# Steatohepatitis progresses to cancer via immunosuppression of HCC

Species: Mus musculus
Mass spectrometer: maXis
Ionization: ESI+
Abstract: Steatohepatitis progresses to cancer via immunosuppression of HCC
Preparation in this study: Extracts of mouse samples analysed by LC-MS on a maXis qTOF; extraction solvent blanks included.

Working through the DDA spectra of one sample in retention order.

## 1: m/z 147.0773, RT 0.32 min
HIGH, over 30%	84.0464, 130.0511 [C5H8NO3+ (loss of NH3)], 147.0773 [precursor]
MID, 5 to 30%	84.0825, 102.0568, 130.0870
LOW, up to 5%	101.0729, 102.0373, 119.0506, 131.0184, 131.0544
Call: The ion is C5H11N2O3+. May be an in-source fragment.

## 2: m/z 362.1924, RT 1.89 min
HIGH, over 30%	86.0986, 185.1657 [C10H21N2O+ (loss of C5H7NO6)], 213.1606 [C11H21N2O2+ (loss of C4H7NO5)], 215.1395 [C10H19N2O3+ (loss of C5H9NO4)], 243.1358 [C11H19N2O4+ (loss of C4H9NO3)], 247.1279, 360.2107, 362.1936 [precursor]
MID, 5 to 30%	102.0557 [C4H8NO2+], 116.0711 [C5H10NO2+], 120.0688 [C7H8N2+•], 129.1032 [C6H13N2O+], 132.1029 [C6H14NO2+], 148.0623, 150.0613, 159.0786, 185.0579, 186.1254, 186.1690, 203.0684, 214.1190 [C9H16N3O3+ (loss of C6H12O4)], 214.1623, 231.0620 [C8H11N2O6+ (loss of C7H17NO)], 231.0993 [C9H15N2O5+ (loss of C6H13NO2)], 244.1378, 249.1124 [C14H17O4+ (loss of CH11N3O3)], 343.1919, 344.1804
Call: C15H28N3O7+; most likely C15H27N3O7 as [M+H]+. No structure assigned.

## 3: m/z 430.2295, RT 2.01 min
HIGH, over 30%	198.0871 [C8H12N3O3+], 216.0976 [C8H14N3O4+], 297.1540, 315.1671 [C13H23N4O5+ (loss of C5H9NO2)], 428.2568, 430.2308 [precursor]
MID, 5 to 30%	86.0988, 116.0709 [C5H10NO2+], 129.0661 [C5H9N2O2+], 143.0810, 153.0651 [C5H7N5O+•], 171.0775 [C7H11N2O3+], 183.1513, 188.1029 [C7H14N3O3+], 199.0882, 201.1243 [C9H17N2O3+], 211.1415 [C6H19N4O4+], 212.1502, 215.1395 [C10H19N2O3+], 217.1173, 230.1120, 231.0997, 244.1306 [C10H18N3O4+ (loss of C8H14N2O3)], 287.1709, 301.1174, 314.1704, 316.1655 [C17H22N3O3+ (loss of CH10N2O4)], 427.2519
Call: C18H32N5O7+; most likely C18H31N5O7 as [M+H]+. No structure assigned.

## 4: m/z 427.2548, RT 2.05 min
HIGH, over 30%	314.1711 [C14H24N3O5+ (loss of C6H11NO)], 427.2550 [precursor]
MID, 5 to 30%	86.0988, 120.0833, 183.1494 [C10H19N2O+], 198.0884 [C8H12N3O3+], 211.1448 [C11H19N2O2+], 217.1181 [C9H17N2O4+], 315.1689, 425.2093
LOW, up to 5%	116.0714 [C5H10NO2+], 126.0569, 155.1565, 185.1659 [C10H21N2O+], 187.1086 [C8H15N2O3+], 189.0881 [C7H13N2O4+], 195.1135 [C10H15N2O2+], 197.1247 [C5H17N4O4+], 199.1070, 203.1013, 211.1110, 212.1477, 216.0994 [C8H14N3O4+], 218.1194, 219.1109, 244.1271, 424.6975, 425.2579
Call: C20H35N4O6+; most likely C20H34N4O6 as [M+H]+. No structure assigned. Likely class: Polypeptides.
Possible structures for C20H34N4O6 [M+H]+ (probability): CCC(C)C(N)C(=O)N1CCCC1C(=O)N1CCCC1C(=O)NC(C(=O)O)C(C)O (in silico) (0.08); CC(C)CC(N)C(=O)N1CCCC1C(=O)N1CCCC1C(=O)NC(C(=O)O)C(C)O (in silico) (0.06); something else (0.86)

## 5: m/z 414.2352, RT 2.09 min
HIGH, over 30%	203.1029 [C8H15N2O4+], 244.1292 [C10H18N3O4+ (loss of C8H14N2O2)], 414.2354 [precursor]
MID, 5 to 30%	84.0474, 86.0979, 116.0727, 127.0872 [C6H11N2O+], 129.1024 [C6H13N2O+], 130.0506 [C5H8NO3+], 143.1189 [C7H15N2O+], 147.0775 [C5H11N2O3+], 155.0845, 157.1343 [C8H17N2O+], 171.1120, 186.0881 [C7H12N3O3+], 187.1084 [C8H15N2O3+], 199.1067, 204.0988 [C7H14N3O4+], 213.0856, 213.1250 [C10H17N2O3+], 214.1274, 215.1411, 229.1569, 245.1304, 284.1248 [C12H18N3O5+ (loss of C6H14N2O)], 299.1679, 412.1843, 412.7115
Call: C18H32N5O6+; most likely C18H31N5O6 as [M+H]+. No structure assigned. Likely class: Polypeptides.

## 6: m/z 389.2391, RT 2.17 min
HIGH, over 30%	86.0986, 129.1043, 143.1189 [C7H15N2O+], 171.1134 [C8H15N2O2+], 217.1189 [C9H17N2O4+ (loss of C8H16N2O2)], 219.1345 [C9H19N2O4+ (loss of C8H14N2O2)], 270.1817 [C13H24N3O3+ (loss of C4H9NO3)], 389.2391 [precursor]
MID, 5 to 30%	84.0835, 116.0720, 120.0665 [C4H10NO3+], 132.1047, 136.0747, 144.1241, 147.1171 [C11H15+], 157.0985 [C7H13N2O2+], 173.1312, 187.1052, 189.1227, 201.0906 [C11H11N3O+•], 201.1238 [C9H17N2O3+ (loss of C8H16N2O3)], 229.1523, 244.1113 [C15H16O3+•], 261.1418, 271.1838, 272.1665, 371.2299 [C17H31N4O5+ (loss of H2O)], 387.2057
Call: C17H33N4O6+; most likely C17H32N4O6 as [M+H]+. No structure assigned.
Possible structures for C17H32N4O6 [M+H]+ (probability): CC(C)CC(NC(=O)CN)C(=O)NC(C(=O)NC(C(=O)O)C(C)O)C(C)C (in silico) (0.06); CC(N)C(=O)NC(C(=O)NC(C(=O)NC(C(=O)O)C(C)O)C(C)C)C(C)C (0.04); something else (0.90)

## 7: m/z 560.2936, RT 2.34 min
HIGH, over 30%	217.1185 [C9H17N2O4+], 560.2933 [precursor]
MID, 5 to 30%	86.0983, 203.1031 [C8H15N2O4+], 218.1219, 231.0975 [C9H15N2O5+], 330.2016, 344.1820 [C15H26N3O6+], 558.3149
LOW, up to 5%	116.0718, 140.0713, 185.0956, 199.1098, 199.1794, 230.1119, 232.1008, 557.2964, 557.3242
Call: C24H42N5O10+; most likely C24H41N5O10 as [M+H]+. No structure assigned.
Possible structures for C24H41N5O10 [M+H]+ (probability): CCC(C)C(NC(=O)C(CCC(=O)O)NC(=O)C(N)C(C)O)C(=O)N1CCCC1C(=O)NC(C(=O)O)C(C)O (in silico) (0.12); CC(C)CC(NC(=O)C(CCC(=O)O)NC(=O)C(N)C(C)O)C(=O)N1CCCC1C(=O)NC(C(=O)O)C(C)O (in silico) (0.07); something else (0.81)

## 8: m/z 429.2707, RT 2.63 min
HIGH, over 30%	229.1547 [C11H21N2O3+]
MID, 5 to 30%	86.0993, 173.1291 [C8H17N2O2+], 201.1245 [C9H17N2O3+], 215.1393 [C10H19N2O3+], 230.1588, 429.2711 [precursor]
LOW, up to 5%	116.0708, 143.1188, 147.0760, 213.1559, 216.1430, 243.1352, 300.1572, 314.2080, 427.2316
Call: C20H37N4O6+; most likely C20H36N4O6 as [M+H]+. No structure assigned.
Possible structures for C20H36N4O6 [M+H]+ (probability): CCC(C)C(NC(=O)C1CCCN1C(=O)C(NC(=O)C(N)C(C)O)C(C)C)C(=O)O (in silico) (0.07); CC(C)CC(NC(=O)C1CCCN1C(=O)C(NC(=O)C(N)C(C)O)C(C)C)C(=O)O (in silico) (0.06); something else (0.87)

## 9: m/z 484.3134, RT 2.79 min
HIGH, over 30%	215.1389 [C10H19N2O3+], 272.1601 [C12H22N3O4+], 484.3142 [precursor]
MID, 5 to 30%	86.0986, 127.0886, 155.0831, 185.1647 [C10H21N2O+], 482.2535, 482.2963
LOW, up to 5%	120.0833, 128.0906, 129.1028 [C6H13N2O+], 136.0763 [C8H10NO+], 159.0899, 171.1147, 201.1227, 213.1612 [C11H21N2O2+], 216.1427, 227.1700, 235.1178 [C10H19O6+], 254.1487, 269.1644, 273.1612, 339.2419, 367.2364, 385.2480, 466.3036 [C23H40N5O5+ (loss of H2O)], 482.7748
Call: C23H42N5O6+; most likely C23H41N5O6 as [M+H]+. No structure assigned.
Possible structures for C23H41N5O6 [M+H]+ (probability): CC(C)CC(NC(=O)C(N)C(C)C)C(=O)NCC(=O)N1CCCC1C(=O)NC(C(=O)O)C(C)C (0.21); CCC(C)C(NC(=O)C(N)C(C)C)C(=O)NCC(=O)N1CCCC1C(=O)NC(C(=O)O)C(C)C (in silico) (0.06); CCC(C)C(N)C(=O)NC(C(=O)NCC(=O)N1CCCC1C(=O)NC(C(=O)O)C(C)C)C(C)C (in silico) (0.03); something else (0.70)

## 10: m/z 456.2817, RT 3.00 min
HIGH, over 30%	86.0987, 200.1397 [C9H18N3O2+], 228.1352 [C10H18N3O3+], 229.1543, 341.2197 [C16H29N4O4+ (loss of C5H9NO2)], 360.1915 [C19H26N3O4+ (loss of C2H12N2O2)]
MID, 5 to 30%	87.0997, 110.0749, 116.0712 [C5H10NO2+], 120.0813 [C8H10N+], 127.0863 [C6H11N2O+], 129.1037, 147.1144, 153.0654, 155.1189 [C8H15N2O+], 156.0832, 169.1339 [C9H17N2O+], 183.1125, 187.1415, 197.1291 [C10H17N2O2+], 201.1204, 212.1034 [C9H14N3O3+], 213.1229, 215.1398 [C10H19N2O3+], 230.1553, 245.1083 [C17H13N2+], 263.1447, 456.2812 [precursor]
Call: C21H38N5O6+; most likely C21H37N5O6 as [M+H]+. No structure assigned.

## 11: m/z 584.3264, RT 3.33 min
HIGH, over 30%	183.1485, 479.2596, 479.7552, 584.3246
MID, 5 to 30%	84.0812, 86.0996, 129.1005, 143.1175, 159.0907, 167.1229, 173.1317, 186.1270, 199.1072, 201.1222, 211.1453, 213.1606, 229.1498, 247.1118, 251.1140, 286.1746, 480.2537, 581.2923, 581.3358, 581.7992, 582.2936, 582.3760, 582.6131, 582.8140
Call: No annotation.

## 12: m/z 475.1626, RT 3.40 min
HIGH, over 30%	475.1654 [precursor]
MID, 5 to 30%	86.0988, 110.0734, 116.0713 [C5H10NO2+], 120.0823, 129.1047, 130.1075, 155.0408, 171.1143, 187.1067 [C6H16N2NaO3+], 199.1829, 201.1220 [C7H18N2NaO3+], 215.1414 [C13H20NaO+], 229.1550 [C11H21N2O3+], 245.1283 [C14H17N2O2+], 263.1364, 311.0656 [C14H12N2NaO5+ (loss of C6H16N2OS)], 328.0940, 388.2336, 428.2607, 472.1492, 472.6557, 472.7691, 473.2764
LOW, up to 5%	159.0928 [C10H11N2+], 228.1812, 230.1642 [C12H21N3Na+], 360.2314
Call: C20H28N4NaO6S+; most likely C20H28N4O6S as [M+Na]+. No structure assigned. Another ion of the same compound would help confirm this.

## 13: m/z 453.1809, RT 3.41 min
HIGH, over 30%	146.0641 [C6H12NOS+], 174.0591 [C7H12NO2S+], 280.1299 [C13H18N3O4+ (loss of C7H11NO2S)], 288.1013 [C11H18N3O4S+ (loss of C9H11NO2)]
MID, 5 to 30%	86.0984, 87.0585, 104.0544, 120.0822, 166.0862 [C9H12NO2+], 175.0885, 200.0713, 201.0772, 221.0919 [C11H13N2O3+], 246.0775, 263.1024 [C13H15N2O4+ (loss of C7H14N2O2S)], 281.1307, 289.1028, 435.1697 [C20H27N4O5S+ (loss of H2O)], 436.1548 [C20H26N3O6S+ (loss of NH3)], 451.2712, 453.1817 [precursor]
LOW, up to 5%	129.1023 [C6H13N2O+], 159.0870, 167.0903, 201.1270, 234.1267 [C9H20N3O2S+], 437.1519 [C19H25N4O6S+ (loss of CH4)], 450.7800
Call: C20H29N4O6S+; most likely C20H28N4O6S as [M+H]+. No structure assigned.
Possible structures for C20H28N4O6S [M+H]+ (probability): CSCCC(NC(C)=O)C(=O)NC(CC(N)=O)C(=O)NC(Cc1ccccc1)C(=O)O (in silico) (0.22); something else (0.78)

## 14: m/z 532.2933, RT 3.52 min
HIGH, over 30%	335.2358, 460.2515 [C26H38NO4S+ (loss of H8O4)], 478.2618, 496.2721 [C26H42NO6S+ (loss of 2 H2O)], 530.2957
MID, 5 to 30%	86.0985, 126.0232 [C2H8NO3S+], 129.1048, 159.0917, 185.0939, 197.1301, 199.1493 [C15H19+], 201.1258, 209.1367 [C13H21S+], 227.1453, 229.1568, 304.1657, 317.2218, 353.2486 [C24H33O2+ (loss of C2H13NO6S)], 461.2569, 462.2511, 479.2669, 497.2801 [C26H43NO6S+•], 498.2756, 514.2861 [C26H44NO7S+ (loss of H2O)], 529.2922, 529.8010, 532.2913 [precursor]
Call: C26H46NO8S+; most likely C26H45NO8S as [M+H]+. No structure assigned.

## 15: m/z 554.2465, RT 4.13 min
HIGH, over 30%	552.2298, 554.2445 [precursor]
MID, 5 to 30%	516.2045, 534.2189, 535.2227, 536.2372 [C26H31FN9OS+ (loss of H2O)], 552.1762
LOW, up to 5%	120.0841, 420.1592, 480.2755, 500.2132, 518.2264, 519.2356, 537.2388, 552.3536
Call: Level 4: C26H33FN9O2S+.

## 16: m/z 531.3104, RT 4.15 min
HIGH, over 30%	335.2381, 353.2483, 411.2499 [C21H35N2O6+ (loss of C5H12OS)], 460.2538 [C26H38NO4S+ (loss of H9NO3)], 462.2643, 478.2626 [C26H40NO5S+ (loss of 2 H2O + NH3)], 480.2810, 496.2726 [C26H42NO6S+ (loss of H2O + NH3)], 497.2793, 514.2852 [C26H44NO7S+ (loss of NH3)], 515.2850
MID, 5 to 30%	126.0228 [C2H8NO3S+], 148.0071 [C4H6NO3S+], 159.1174 [C12H15+], 208.0645 [C7H14NO4S+], 225.1656 [C17H21+], 227.1435 [C16H19O+], 317.2281, 336.2433, 337.2506 [C19H33N2O3+ (loss of C7H14O4S)], 354.2495, 393.2390 [C21H33N2O5+ (loss of C5H14O2S)], 461.2564, 479.2685, 498.2924, 516.2184, 516.2960, 531.3137 [precursor]
Call: C26H47N2O7S+; most likely C26H43NO7S as [M+NH4]+. No structure assigned.
Possible structures for C26H43NO7S [M+NH4]+ (probability): 7-oxo-taurodeoxycholate, CC(CCC(=O)NCCS(=O)(=O)O)C1CCC2C3C(=O)CC4CC(O)CCC4(C)C3CC(O)C12C (0.19); something else (0.81)

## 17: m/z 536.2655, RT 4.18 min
HIGH, over 30%	148.0048 [C2H7NNaO3S+], 411.2503 [C24H36NaO4+ (loss of C2H7NO3S)], 536.2645 [precursor]
MID, 5 to 30%	335.2391, 337.2479, 393.2422, 412.2530, 462.2655 [C24H41NNaO4S+ (loss of C2H2O3)], 478.2642 [C26H40NO5S+ (loss of H3NaO2)], 480.2794, 481.2757, 500.2411, 516.2100, 516.2585, 518.2561 [C26H41NNaO6S+ (loss of H2O)], 534.2201
LOW, up to 5%	126.0208, 336.2400 [C16H34NO6+], 353.2520 [C21H37O2S+ (loss of C5H6NNaO5)], 460.2498 [C24H39NNaO4S+ (loss of C2H4O3)], 479.2659, 497.2828, 498.2827, 515.7439, 519.2410 [C26H40NaO7S+ (loss of NH3)], 533.2933, 533.7607, 533.8043
Call: C26H43NNaO7S+; most likely C26H43NO7S as [M+Na]+. No structure assigned.
Possible structures for C26H43NO7S [M+Na]+ (probability): 7-oxo-taurodeoxycholate, CC(CCC(=O)NCCS(=O)(=O)O)C1CCC2C3C(=O)CC4CC(O)CCC4(C)C3CC(O)C12C (0.43); something else (0.57)

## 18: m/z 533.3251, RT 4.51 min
HIGH, over 30%	337.2521, 462.2668, 498.2891 [C26H44NO6S+ (loss of H2O + NH3)], 516.2987 [C26H46NO7S+ (loss of NH3)]
MID, 5 to 30%	126.0226 [C2H8NO3S+], 148.0067, 199.1487 [C15H19+], 208.0652 [C7H14NO4S+], 209.1339 [C16H17+], 213.1643 [C16H21+], 227.1460, 319.2390 [C19H31N2O2+], 413.2679, 463.2708, 464.2649, 480.2784 [C26H42NO5S+ (loss of 2 H2O + NH3)], 481.2472, 481.2762, 484.2440, 499.2885, 500.2154, 502.2569, 517.3033, 518.2253, 533.3187
LOW, up to 5%	159.1171 [C12H15+], 320.2464, 338.2600
Call: Formula C26H45NO7S, ion [M+NH4]+. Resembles Taurocholic acid (CC(CCC(=O)NCCS(=O)(=O)O)C1CCC2C3C(O)CC4CC(O)CCC4(C)C3CC(O)C12C) but not peak for peak; possibly an isomer.

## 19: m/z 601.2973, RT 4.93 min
HIGH, over 30%	601.2986 [precursor]
MID, 5 to 30%	131.0860 [C10H11+], 211.1429, 227.1480, 299.1351 [C18H17F2N2+], 449.2741, 458.2688, 459.2773, 460.2846, 462.2602 [C23H31F3N7+ (loss of C5H5N3O2)], 476.2863, 477.2845, 583.2904 [C28H34F3N10O+ (loss of H2O)], 584.2939, 585.2883, 598.3687, 598.6667
LOW, up to 5%	86.1021, 102.1386, 185.0983 [C10H14FO2+], 229.1492, 231.0952 [C10H13F2N2O2+], 290.1250, 335.2397, 370.2229 [C18H27F3N5+], 551.6741, 599.3204, 599.5910
Call: Formula only (level 4): C28H35F3N10O2, [M+H]+.

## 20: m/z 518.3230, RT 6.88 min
HIGH, over 30%	184.0741 [C5H15NO4P+], 518.3221 [precursor]
MID, 5 to 30%	125.0022
LOW, up to 5%	124.0401, 125.0421, 185.0774, 258.1100, 413.2426, 431.2448, 449.2545, 450.2596, 467.2648, 516.3040
Call: C26H48NO7P, [M+H]+: LPC 18:3 or an isomer (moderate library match). The chain is known only by its carbons and double bonds.

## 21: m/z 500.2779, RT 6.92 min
HIGH, over 30%	359.2575 [C23H35O3+ (loss of C2H8NO4P)], 500.2753 [precursor]
MID, 5 to 30%	121.1038, 145.0993, 164.1529, 173.1371, 184.0763 [C12H10NO+], 201.1668, 219.1738, 285.2368, 306.2696, 312.2790, 313.1600, 328.2610, 333.1881, 357.2819, 359.2140, 360.2615, 385.2307, 431.2447, 433.2940, 438.2838, 455.7742, 458.3036, 477.1559, 479.8163, 482.2699 [C25H41NO6P+ (loss of H2O)], 498.2645
Call: Level 4: C25H43NO7P+.

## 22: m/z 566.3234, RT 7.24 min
HIGH, over 30%	184.0738, 566.3210 [precursor]
MID, 5 to 30%	86.0988, 125.0015, 146.9827 [C2H5NaO4P+], 185.0775, 361.2753 [C23H37O3+], 383.2574, 507.2480 [C25H41NaO7P+ (loss of C3H9N)], 508.2546, 563.3134
LOW, up to 5%	104.1076, 131.0880, 563.8160
Call: The ion is C28H50NNaO7P+.
